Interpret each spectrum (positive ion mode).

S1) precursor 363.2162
{"ions": [[81.0701, 4, "C6H9+"], [93.0700, 4, "C7H9+"], [95.0492, 2, "C6H7O+"], [95.0858, 5, "C7H11+"], [105.0701, 3, "C8H9+"], [107.0856, 6, "C8H11+"], [109.0651, 3, "C7H9O+"], [109.1013, 3, "C8H13+"], [119.0858, 3, "C9H11+"], [121.1013, 4, "C9H13+"], [123.0805, 3, "C8H11O+"], [125.0600, 3, "C7H9O2+"], [125.0962, 3, "C8H13O+"], [127.1118, 3, "C8H15O+"], [133.1012, 3, "C10H13+"], [147.1171, 3, "C11H15+"], [149.0963, 4, "C10H13O+"], [149.1329, 3, "C11H17+"], [151.1119, 3, "C10H15O+"], [193.1227, 3, "C12H17O2+ (loss of C9H14O3)"], [209.1175, 4, "C12H17O3+ (loss of C9H14O2)"], [363.2156, 100, "C21H31O5+ (precursor)"]]}
ID: Best ion formula, uncertain: C21H31O5+. Retention 4.6 min.

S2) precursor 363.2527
{"ions": [[71.0494, 34, "C4H7O+"], [81.0701, 40, "C6H9+"], [85.0650, 44, "C5H9O+"], [93.0701, 56, "C7H9+"], [95.0859, 42, "C7H11+"], [99.0443, 37, "C5H7O2+"], [107.0857, 49, "C8H11+"], [109.0650, 36, "C7H9O+"], [109.1014, 40, "C8H13+"], [119.0860, 31, "C9H11+"], [121.1012, 37, "C9H13+"], [125.0967, 36, "C8H13O+"], [127.1123, 56, "C8H15O+"], [133.1015, 31, "C10H13+"], [147.1169, 35, "C11H15+"], [149.0965, 31, "C10H13O+"], [149.1329, 41, "C11H17+"], [165.1274, 33, "C11H17O+ (loss of C11H18O3)"], [175.1119, 31, "C12H15O+ (loss of C10H20O3)"], [193.1228, 33, "C12H17O2+ (loss of C10H18O2)"], [209.1176, 33, "C12H17O3+ (loss of C10H18O)"], [363.2534, 100, "C22H35O4+ (precursor)"]]}
ID: Ion formula C22H35O4+; adduct and structure open. Class: Prenol lipids. Retention 4.7 min.

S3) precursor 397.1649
{"ions": [[55.0548, 6, "C4H7+"], [67.0546, 7, "C5H7+"], [81.0702, 6, "C6H9+"], [83.0857, 8, "C6H11+"], [95.0857, 7, "C7H11+"], [97.1013, 16, "C7H13+"], [107.0857, 12, "C8H11+"], [109.1014, 6, "C8H13+"], [123.0442, 15, "C7H7O2+"], [125.0963, 26, "C8H13O+"], [135.0805, 6, "C9H11O+"], [147.0443, 12, "C9H7O2+"], [151.0394, 16, "C8H7O3+"], [163.0392, 14, "C9H7O3+"], [175.0392, 71, "C10H7O3+"], [189.1126, 15, "C9H17O4+"], [205.0499, 7, "C11H9O4+ (loss of C12H16O2)"], [227.1285, 6, "C12H19O4+ (loss of C11H6O2)"], [245.1175, 100, "C15H17O3+ (loss of C8H8O3)"], [246.1201, 9], [327.0865, 25, "C18H15O6+ (loss of C5H10)"], [397.1663, 33, "C23H25O6+ (precursor)"]]}
ID: Best ion formula, uncertain: C23H25O6+. Retention 4.5 min.

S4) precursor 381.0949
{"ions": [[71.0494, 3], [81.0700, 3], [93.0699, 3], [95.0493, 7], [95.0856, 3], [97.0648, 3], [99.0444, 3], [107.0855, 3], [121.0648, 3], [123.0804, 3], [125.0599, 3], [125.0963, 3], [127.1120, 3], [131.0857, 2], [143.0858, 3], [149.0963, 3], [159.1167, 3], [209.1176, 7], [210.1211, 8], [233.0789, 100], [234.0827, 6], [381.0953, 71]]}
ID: Unknown. Retention 4.8 min.

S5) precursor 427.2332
{"ions": [[55.0548, 25, "C4H7+"], [67.0547, 43, "C5H7+"], [69.0339, 21, "C4H5O+"], [71.0495, 21, "C4H7O+"], [79.0546, 20, "C6H7+"], [81.0703, 28, "C6H9+"], [83.0859, 33, "C6H11+"], [93.0701, 33, "C7H9+"], [95.0857, 100, "C7H11+"], [97.1014, 69, "C7H13+"], [99.0443, 19, "C5H7O2+"], [107.0858, 34, "C8H11+"], [109.1014, 56, "C8H13+"], [111.0806, 22, "C7H11O+"], [119.0857, 50, "C9H11+"], [125.0962, 81, "C8H13O+"], [137.0964, 92, "C9H13O+"], [155.1071, 26, "C9H15O2+"], [189.1127, 39, "C9H17O4+"], [205.0499, 18, "C11H9O4+"], [227.1279, 32, "C12H19O4+"], [239.1285, 28, "C13H19O4+ (loss of C9H16O4)"]]}
ID: The ion is best explained as C22H35O8+. Retention 4.7 min.

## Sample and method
Organism: Homo sapiens
Mass spectrometer: Q Exactive
Preparation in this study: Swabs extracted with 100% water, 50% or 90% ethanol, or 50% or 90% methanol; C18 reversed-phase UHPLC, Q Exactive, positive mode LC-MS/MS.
Extract: 50% ethanol
Swab type: S2
Method: C18 RP-UHPLC Q Exactive positive
Material: feces
Study: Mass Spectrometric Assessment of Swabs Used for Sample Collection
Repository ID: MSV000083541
